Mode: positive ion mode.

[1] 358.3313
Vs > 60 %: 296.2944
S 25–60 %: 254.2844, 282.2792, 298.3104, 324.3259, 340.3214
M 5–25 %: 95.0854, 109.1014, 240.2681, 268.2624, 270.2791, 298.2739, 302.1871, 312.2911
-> Ion formula probably C21H44NO3+. Eluted at 21.7 min.
Peak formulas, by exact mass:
  340.3214: C21H42NO2+
  312.2911: C19H38NO2+
  298.3104: C19H40NO+
  298.2739: C18H36NO2+
  296.2944: C19H38NO+
  282.2792: C18H36NO+
  270.2791: C17H36NO+
  268.2624: C17H34NO+
  254.2844: C17H36N+
  240.2681: C16H34N+
  109.1014: C8H13+
  95.0854: C7H11+

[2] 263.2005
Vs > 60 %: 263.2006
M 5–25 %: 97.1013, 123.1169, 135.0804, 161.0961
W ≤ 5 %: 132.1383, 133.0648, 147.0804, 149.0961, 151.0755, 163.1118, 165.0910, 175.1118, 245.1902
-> The ion is C17H27O2+. Eluted at 21.9 min.
Peak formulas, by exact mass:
  263.2006: C17H27O2+ (precursor)
  245.1902: C17H25O+
  175.1118: C12H15O+
  165.0910: C10H13O2+
  163.1118: C11H15O+
  161.0961: C11H13O+
  151.0755: C9H11O2+
  149.0961: C10H13O+
  147.0804: C10H11O+
  135.0804: C9H11O+
  133.0648: C9H9O+
  123.1169: C9H15+
  97.1013: C7H13+

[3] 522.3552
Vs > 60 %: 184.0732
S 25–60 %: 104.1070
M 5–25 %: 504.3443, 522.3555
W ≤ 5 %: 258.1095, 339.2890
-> lysophosphatidylcholine; LPC 18:1; C26H52NO7P; [M+H]+. Eluted at 22.0 min.
Peak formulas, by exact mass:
  522.3555: C26H53NO7P+ (precursor)
  504.3443: C26H51NO6P+
  184.0732: C5H15NO4P+
  104.1070: C5H14NO+

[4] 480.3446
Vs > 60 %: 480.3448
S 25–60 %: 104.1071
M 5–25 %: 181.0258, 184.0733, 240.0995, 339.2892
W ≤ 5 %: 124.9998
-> Likely formula C24H50NO6P ([M+H]+, ion C24H51NO6P+). Likely class: Glycerophospholipids. Eluted at 22.0 min.
Peak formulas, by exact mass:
  480.3448: C24H51NO6P+ (precursor)
  339.2892: C21H39O3+
  240.0995: C8H19NO5P+
  184.0733: C5H15NO4P+
  181.0258: C5H10O5P+
  124.9998: C2H6O4P+
  104.1071: C5H14NO+

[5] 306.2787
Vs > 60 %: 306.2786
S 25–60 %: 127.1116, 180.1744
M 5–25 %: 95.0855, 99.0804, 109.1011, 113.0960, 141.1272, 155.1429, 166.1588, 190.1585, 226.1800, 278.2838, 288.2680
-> The ion is C20H36NO+. Eluted at 22.1 min.
Peak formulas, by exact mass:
  306.2786: C20H36NO+ (precursor)
  288.2680: C20H34N+
  278.2838: C19H36N+
  190.1585: C13H20N+
  180.1744: C12H22N+
  166.1588: C11H20N+
  155.1429: C10H19O+
  141.1272: C9H17O+
  127.1116: C8H15O+
  113.0960: C7H13O+
  109.1011: C8H13+
  99.0804: C6H11O+
  95.0855: C7H11+

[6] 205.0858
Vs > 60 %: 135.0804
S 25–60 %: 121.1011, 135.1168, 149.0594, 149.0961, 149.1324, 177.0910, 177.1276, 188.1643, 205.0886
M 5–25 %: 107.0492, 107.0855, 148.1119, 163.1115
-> The ion is C12H13O3+. Eluted at 22.1 min.
Peak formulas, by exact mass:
  177.0910: C11H13O2+
  149.0961: C10H13O+
  149.0594: C9H9O2+
  135.0804: C9H11O+
  121.1011: C9H13+
  107.0855: C8H11+
  107.0492: C7H7O+

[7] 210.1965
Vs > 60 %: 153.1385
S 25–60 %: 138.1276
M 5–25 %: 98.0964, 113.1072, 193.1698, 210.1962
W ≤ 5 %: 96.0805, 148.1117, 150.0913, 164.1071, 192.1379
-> Likely formula C12H23N3 ([M+H]+, ion C12H24N3+). Eluted at 22.3 min.
Peak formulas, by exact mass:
  210.1962: C12H24N3+ (precursor)
  193.1698: C12H21N2+
  153.1385: C9H17N2+
  138.1276: C9H16N+
  113.1072: C6H13N2+
  98.0964: C6H12N+
  96.0805: C6H10N+

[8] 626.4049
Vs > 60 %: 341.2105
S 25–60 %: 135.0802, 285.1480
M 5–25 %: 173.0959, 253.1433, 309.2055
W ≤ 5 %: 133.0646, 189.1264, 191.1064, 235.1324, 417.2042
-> Likely formula C37H52O7 ([M+NH4]+, ion C37H56NO7+). Likely class: Benzene and substituted derivatives. Eluted at 22.8 min.
Peak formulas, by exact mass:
  341.2105: C22H29O3+
  309.2055: C18H29O4+
  285.1480: C18H21O3+
  253.1433: C14H21O4+
  235.1324: C14H19O3+
  173.0959: C12H13O+
  135.0802: C9H11O+
  133.0646: C9H9O+

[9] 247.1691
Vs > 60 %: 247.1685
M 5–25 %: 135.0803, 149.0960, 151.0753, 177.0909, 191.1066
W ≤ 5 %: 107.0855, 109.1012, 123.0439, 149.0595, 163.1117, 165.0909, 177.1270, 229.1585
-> The ion is C16H23O2+. Eluted at 22.9 min.
Peak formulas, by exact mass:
  247.1685: C16H23O2+ (precursor)
  229.1585: C16H21O+
  191.1066: C12H15O2+
  177.1270: C12H17O+
  177.0909: C11H13O2+
  165.0909: C10H13O2+
  163.1117: C11H15O+
  151.0753: C9H11O2+
  149.0960: C10H13O+
  149.0595: C9H9O2+
  135.0803: C9H11O+
  123.0439: C7H7O2+
  109.1012: C8H13+
  107.0855: C8H11+

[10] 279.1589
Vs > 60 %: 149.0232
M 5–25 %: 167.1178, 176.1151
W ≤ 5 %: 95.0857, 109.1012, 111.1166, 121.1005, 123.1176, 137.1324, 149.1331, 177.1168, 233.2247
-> Tentative: Dibutyl phthalate (C16H22O4, [M+H]+), CCCCOC(=O)c1ccccc1C(=O)OCCCC, or a close isomer. Compound class: Benzenoids / Benzene and substituted derivatives. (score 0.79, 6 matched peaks). Eluted at 23.3 min.
Peak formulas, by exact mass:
  149.0232: C8H5O3+
  137.1324: C10H17+
  123.1176: C9H15+
  121.1005: C9H13+
  109.1012: C8H13+
  95.0857: C7H11+

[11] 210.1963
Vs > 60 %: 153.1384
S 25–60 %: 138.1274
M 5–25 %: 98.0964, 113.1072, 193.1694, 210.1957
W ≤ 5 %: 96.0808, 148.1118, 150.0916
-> Likely formula C12H23N3 ([M+H]+, ion C12H24N3+). Eluted at 23.3 min.
Peak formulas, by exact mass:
  210.1957: C12H24N3+ (precursor)
  193.1694: C12H21N2+
  153.1384: C9H17N2+
  138.1274: C9H16N+
  113.1072: C6H13N2+
  98.0964: C6H12N+

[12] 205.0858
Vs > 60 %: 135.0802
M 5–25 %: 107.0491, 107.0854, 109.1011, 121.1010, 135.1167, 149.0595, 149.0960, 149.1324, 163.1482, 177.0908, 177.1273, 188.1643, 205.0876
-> The ion is C12H13O3+. Eluted at 23.6 min.
Peak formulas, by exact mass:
  205.0876: C12H13O3+ (precursor)
  177.0908: C11H13O2+
  149.0960: C10H13O+
  149.0595: C9H9O2+
  135.0802: C9H11O+
  121.1010: C9H13+
  107.0854: C8H11+
  107.0491: C7H7O+

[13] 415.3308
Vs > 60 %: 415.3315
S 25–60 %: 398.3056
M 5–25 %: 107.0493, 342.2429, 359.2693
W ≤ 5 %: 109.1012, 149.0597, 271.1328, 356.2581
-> Best formula C26H42N2O2 as [M+H]+; not identified further. Eluted at 23.8 min.
Peak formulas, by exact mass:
  415.3315: C26H43N2O2+ (precursor)
  398.3056: C26H40NO2+
  359.2693: C22H35N2O2+
  342.2429: C22H32NO2+
  107.0493: C7H7O+

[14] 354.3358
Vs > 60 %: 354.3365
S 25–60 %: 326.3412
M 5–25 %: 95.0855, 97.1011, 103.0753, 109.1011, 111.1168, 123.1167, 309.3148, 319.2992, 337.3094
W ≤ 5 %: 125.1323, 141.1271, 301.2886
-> The ion is C22H44NO2+. Eluted at 24.3 min.
Peak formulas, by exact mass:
  354.3365: C22H44NO2+ (precursor)
  337.3094: C22H41O2+
  326.3412: C21H44NO+
  319.2992: C22H39O+
  309.3148: C21H41O+
  301.2886: C22H37+
  141.1271: C9H17O+
  125.1323: C9H17+
  123.1167: C9H15+
  111.1168: C8H15+
  109.1011: C8H13+
  103.0753: C5H11O2+
  97.1011: C7H13+
  95.0855: C7H11+

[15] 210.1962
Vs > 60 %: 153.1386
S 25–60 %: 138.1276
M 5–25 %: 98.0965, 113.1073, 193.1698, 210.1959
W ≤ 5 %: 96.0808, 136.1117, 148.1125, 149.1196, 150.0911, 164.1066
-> Likely formula C12H23N3 ([M+H]+, ion C12H24N3+). Eluted at 24.4 min.
Peak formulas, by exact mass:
  210.1959: C12H24N3+ (precursor)
  193.1698: C12H21N2+
  153.1386: C9H17N2+
  138.1276: C9H16N+
  113.1073: C6H13N2+
  98.0965: C6H12N+
  96.0808: C6H10N+

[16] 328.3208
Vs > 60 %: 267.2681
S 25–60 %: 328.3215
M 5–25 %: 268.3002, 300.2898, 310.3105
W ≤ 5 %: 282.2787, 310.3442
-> The ion is C20H42NO2+. Eluted at 24.5 min.
Peak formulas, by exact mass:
  328.3215: C20H42NO2+ (precursor)
  310.3105: C20H40NO+
  300.2898: C18H38NO2+
  268.3002: C18H38N+
  267.2681: C18H35O+

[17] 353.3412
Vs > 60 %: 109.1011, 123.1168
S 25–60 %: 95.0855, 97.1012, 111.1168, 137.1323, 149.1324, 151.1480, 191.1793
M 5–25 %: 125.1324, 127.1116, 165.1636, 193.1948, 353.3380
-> Likely formula C23H44O2 ([M+H]+, ion C23H45O2+). Eluted at 24.6 min.
Peak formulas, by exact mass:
  353.3380: C23H45O2+ (precursor)
  193.1948: C14H25+
  191.1793: C14H23+
  165.1636: C12H21+
  151.1480: C11H19+
  149.1324: C11H17+
  137.1323: C10H17+
  127.1116: C8H15O+
  125.1324: C9H17+
  123.1168: C9H15+
  111.1168: C8H15+
  109.1011: C8H13+
  97.1012: C7H13+
  95.0855: C7H11+

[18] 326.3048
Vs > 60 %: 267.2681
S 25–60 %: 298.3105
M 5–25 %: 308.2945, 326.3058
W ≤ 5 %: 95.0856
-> Likely formula C20H39NO2 ([M+H]+, ion C20H40NO2+). Eluted at 24.9 min.
Structure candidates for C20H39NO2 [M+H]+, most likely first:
  N-(2-oxoethyl)octadecanamide, CCCCCCCCCCCCCCCCCC(=O)NCC=O, p=0.20
  none of these, p=0.80
Peak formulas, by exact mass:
  326.3058: C20H40NO2+ (precursor)
  308.2945: C20H38NO+
  298.3105: C19H40NO+
  267.2681: C18H35O+

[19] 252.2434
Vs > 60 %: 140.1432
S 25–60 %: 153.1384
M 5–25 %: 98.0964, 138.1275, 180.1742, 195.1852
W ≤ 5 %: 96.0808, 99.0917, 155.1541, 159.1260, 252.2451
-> Likely formula C15H29N3 ([M+H]+, ion C15H30N3+). Eluted at 25.0 min.
Peak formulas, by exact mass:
  252.2451: C15H30N3+ (precursor)
  195.1852: C12H23N2+
  180.1742: C12H22N+
  153.1384: C9H17N2+
  140.1432: C9H18N+
  138.1275: C9H16N+
  98.0964: C6H12N+
  96.0808: C6H10N+

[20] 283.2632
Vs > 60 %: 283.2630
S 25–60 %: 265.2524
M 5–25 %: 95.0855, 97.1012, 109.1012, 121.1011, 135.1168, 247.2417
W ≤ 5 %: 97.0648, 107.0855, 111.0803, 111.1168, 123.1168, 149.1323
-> Likely formula C18H34O2 ([M+H]+, ion C18H35O2+). Eluted at 25.3 min.
Peak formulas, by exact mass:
  283.2630: C18H35O2+ (precursor)
  265.2524: C18H33O+
  247.2417: C18H31+
  149.1323: C11H17+
  135.1168: C10H15+
  123.1168: C9H15+
  121.1011: C9H13+
  111.1168: C8H15+
  111.0803: C7H11O+
  109.1012: C8H13+
  107.0855: C8H11+
  97.1012: C7H13+
  97.0648: C6H9O+
  95.0855: C7H11+

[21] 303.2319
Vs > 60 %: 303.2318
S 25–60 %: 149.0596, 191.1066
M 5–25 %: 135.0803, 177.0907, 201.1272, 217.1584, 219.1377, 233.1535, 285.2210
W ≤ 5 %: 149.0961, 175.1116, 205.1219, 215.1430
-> The ion is C20H31O2+. Eluted at 25.3 min.
Peak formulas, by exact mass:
  303.2318: C20H31O2+ (precursor)
  285.2210: C20H29O+
  233.1535: C15H21O2+
  219.1377: C14H19O2+
  217.1584: C15H21O+
  215.1430: C15H19O+
  205.1219: C13H17O2+
  201.1272: C14H17O+
  191.1066: C12H15O2+
  177.0907: C11H13O2+
  175.1116: C12H15O+
  149.0961: C10H13O+
  149.0596: C9H9O2+
  135.0803: C9H11O+

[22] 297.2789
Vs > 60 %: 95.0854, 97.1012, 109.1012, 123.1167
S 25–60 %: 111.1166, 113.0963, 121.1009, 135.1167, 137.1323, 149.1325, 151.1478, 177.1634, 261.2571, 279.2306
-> Likely formula C19H36O2 ([M+H]+, ion C19H37O2+). Eluted at 25.4 min.
Peak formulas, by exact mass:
  261.2571: C19H33+
  151.1478: C11H19+
  149.1325: C11H17+
  137.1323: C10H17+
  135.1167: C10H15+
  123.1167: C9H15+
  121.1009: C9H13+
  113.0963: C7H13O+
  111.1166: C8H15+
  109.1012: C8H13+
  97.1012: C7H13+
  95.0854: C7H11+

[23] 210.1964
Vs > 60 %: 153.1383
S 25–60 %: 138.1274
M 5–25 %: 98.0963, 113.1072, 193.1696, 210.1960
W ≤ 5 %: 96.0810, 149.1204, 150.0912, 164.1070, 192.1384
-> Likely formula C12H23N3 ([M+H]+, ion C12H24N3+). Eluted at 25.4 min.
Peak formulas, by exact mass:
  210.1960: C12H24N3+ (precursor)
  193.1696: C12H21N2+
  153.1383: C9H17N2+
  138.1274: C9H16N+
  113.1072: C6H13N2+
  98.0963: C6H12N+

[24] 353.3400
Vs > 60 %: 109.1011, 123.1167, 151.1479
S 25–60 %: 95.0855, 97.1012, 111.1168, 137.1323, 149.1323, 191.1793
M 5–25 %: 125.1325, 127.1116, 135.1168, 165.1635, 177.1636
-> Likely formula C23H44O2 ([M+H]+, ion C23H45O2+). Eluted at 25.6 min.
Peak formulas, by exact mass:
  191.1793: C14H23+
  177.1636: C13H21+
  165.1635: C12H21+
  151.1479: C11H19+
  149.1323: C11H17+
  137.1323: C10H17+
  135.1168: C10H15+
  127.1116: C8H15O+
  125.1325: C9H17+
  123.1167: C9H15+
  111.1168: C8H15+
  109.1011: C8H13+
  97.1012: C7H13+
  95.0855: C7H11+

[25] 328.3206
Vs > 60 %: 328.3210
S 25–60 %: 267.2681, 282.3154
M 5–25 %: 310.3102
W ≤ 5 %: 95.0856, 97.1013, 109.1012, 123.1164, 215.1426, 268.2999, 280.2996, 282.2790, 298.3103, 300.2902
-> Likely formula C20H41NO2 ([M+H]+, ion C20H42NO2+). Eluted at 25.7 min.
Structure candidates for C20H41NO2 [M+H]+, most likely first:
  NAE 18:0, CCCCCCCCCCCCCCCCCC(=O)NCCO, p=0.26
  none of these, p=0.74
Peak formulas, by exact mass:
  328.3210: C20H42NO2+ (precursor)
  310.3102: C20H40NO+
  300.2902: C18H38NO2+
  298.3103: C19H40NO+
  282.3154: C19H40N+
  282.2790: C18H36NO+
  267.2681: C18H35O+
  109.1012: C8H13+
  97.1013: C7H13+
  95.0856: C7H11+

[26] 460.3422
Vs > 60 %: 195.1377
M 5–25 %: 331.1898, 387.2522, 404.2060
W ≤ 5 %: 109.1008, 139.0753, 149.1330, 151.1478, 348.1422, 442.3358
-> The ion is C28H46NO4+. Eluted at 25.7 min.
Structure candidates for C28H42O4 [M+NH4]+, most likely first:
  CC(C)(C)c1cc(OOc2cc(C(C)(C)C)c(O)c(C(C)(C)C)c2)cc(C(C)(C)C)c1O, p=0.21
  none of these, p=0.79
Peak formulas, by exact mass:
  387.2522: C24H35O4+
  331.1898: C20H27O4+
  195.1377: C12H19O2+

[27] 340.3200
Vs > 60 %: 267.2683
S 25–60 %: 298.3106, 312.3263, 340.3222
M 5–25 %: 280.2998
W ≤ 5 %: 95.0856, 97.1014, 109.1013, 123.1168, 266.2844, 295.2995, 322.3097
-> Likely formula C21H41NO2 ([M+H]+, ion C21H42NO2+). Eluted at 25.8 min.
Peak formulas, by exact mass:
  340.3222: C21H42NO2+ (precursor)
  312.3263: C20H42NO+
  298.3106: C19H40NO+
  280.2998: C19H38N+
  267.2683: C18H35O+
  95.0856: C7H11+

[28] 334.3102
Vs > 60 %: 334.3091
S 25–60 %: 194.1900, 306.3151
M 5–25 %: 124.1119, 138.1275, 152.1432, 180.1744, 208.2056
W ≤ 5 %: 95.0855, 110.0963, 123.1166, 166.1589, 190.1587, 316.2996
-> The ion is C22H40NO+. Eluted at 26.0 min.
Peak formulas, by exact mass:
  334.3091: C22H40NO+ (precursor)
  316.2996: C22H38N+
  306.3151: C21H40N+
  208.2056: C14H26N+
  194.1900: C13H24N+
  190.1587: C13H20N+
  180.1744: C12H22N+
  166.1589: C11H20N+
  152.1432: C10H18N+
  138.1275: C9H16N+
  124.1119: C8H14N+
  123.1166: C9H15+
  110.0963: C7H12N+
  95.0855: C7H11+

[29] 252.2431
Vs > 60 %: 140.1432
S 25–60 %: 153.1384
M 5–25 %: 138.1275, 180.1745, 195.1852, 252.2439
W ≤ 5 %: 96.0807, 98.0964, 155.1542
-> Likely formula C15H29N3 ([M+H]+, ion C15H30N3+). Eluted at 26.3 min.
Peak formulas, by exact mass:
  252.2439: C15H30N3+ (precursor)
  195.1852: C12H23N2+
  180.1745: C12H22N+
  153.1384: C9H17N2+
  140.1432: C9H18N+
  138.1275: C9H16N+
  98.0964: C6H12N+

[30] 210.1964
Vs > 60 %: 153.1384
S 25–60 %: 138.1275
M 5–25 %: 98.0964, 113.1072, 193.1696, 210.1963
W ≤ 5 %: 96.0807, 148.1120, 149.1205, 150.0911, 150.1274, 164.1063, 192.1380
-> The ion is C12H24N3+. Eluted at 26.5 min.
Peak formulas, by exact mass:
  210.1963: C12H24N3+ (precursor)
  193.1696: C12H21N2+
  153.1384: C9H17N2+
  138.1275: C9H16N+
  113.1072: C6H13N2+
  98.0964: C6H12N+

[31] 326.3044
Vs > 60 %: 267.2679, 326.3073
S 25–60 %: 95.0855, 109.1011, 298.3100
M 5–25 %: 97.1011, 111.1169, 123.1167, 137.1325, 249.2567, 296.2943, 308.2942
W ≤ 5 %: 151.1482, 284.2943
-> Likely formula C20H39NO2 ([M+H]+, ion C20H40NO2+). Eluted at 26.5 min.
Structure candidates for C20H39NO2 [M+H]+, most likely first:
  N-(2-oxoethyl)octadecanamide, CCCCCCCCCCCCCCCCCC(=O)NCC=O, p=0.36
  none of these, p=0.64
Peak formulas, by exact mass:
  326.3073: C20H40NO2+ (precursor)
  308.2942: C20H38NO+
  298.3100: C19H40NO+
  296.2943: C19H38NO+
  284.2943: C18H38NO+
  267.2679: C18H35O+
  249.2567: C18H33+
  151.1482: C11H19+
  137.1325: C10H17+
  123.1167: C9H15+
  111.1169: C8H15+
  109.1011: C8H13+
  97.1011: C7H13+
  95.0855: C7H11+

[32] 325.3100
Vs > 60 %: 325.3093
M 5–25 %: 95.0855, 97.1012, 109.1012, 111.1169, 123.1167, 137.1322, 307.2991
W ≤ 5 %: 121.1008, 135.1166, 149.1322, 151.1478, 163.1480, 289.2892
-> Likely formula C21H40O2 ([M+H]+, ion C21H41O2+). Eluted at 26.6 min.
Peak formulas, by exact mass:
  325.3093: C21H41O2+ (precursor)
  307.2991: C21H39O+
  289.2892: C21H37+
  163.1480: C12H19+
  151.1478: C11H19+
  149.1322: C11H17+
  137.1322: C10H17+
  135.1166: C10H15+
  123.1167: C9H15+
  121.1008: C9H13+
  111.1169: C8H15+
  109.1012: C8H13+
  97.1012: C7H13+
  95.0855: C7H11+

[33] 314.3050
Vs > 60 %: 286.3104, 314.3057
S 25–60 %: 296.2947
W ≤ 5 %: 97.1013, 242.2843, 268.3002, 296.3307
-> Likely formula C19H39NO2 ([M+H]+, ion C19H40NO2+). Eluted at 26.9 min.
Peak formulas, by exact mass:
  314.3057: C19H40NO2+ (precursor)
  296.2947: C19H38NO+
  286.3104: C18H40NO+
  242.2843: C16H36N+

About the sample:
Source: Homo sapiens
MS platform: LTQ Orbitrap Velos
Time: 24 h
Method: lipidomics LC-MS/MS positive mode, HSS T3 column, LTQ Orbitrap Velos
Treatment: mock infection
Material: primary human airway epithelial cells
Study: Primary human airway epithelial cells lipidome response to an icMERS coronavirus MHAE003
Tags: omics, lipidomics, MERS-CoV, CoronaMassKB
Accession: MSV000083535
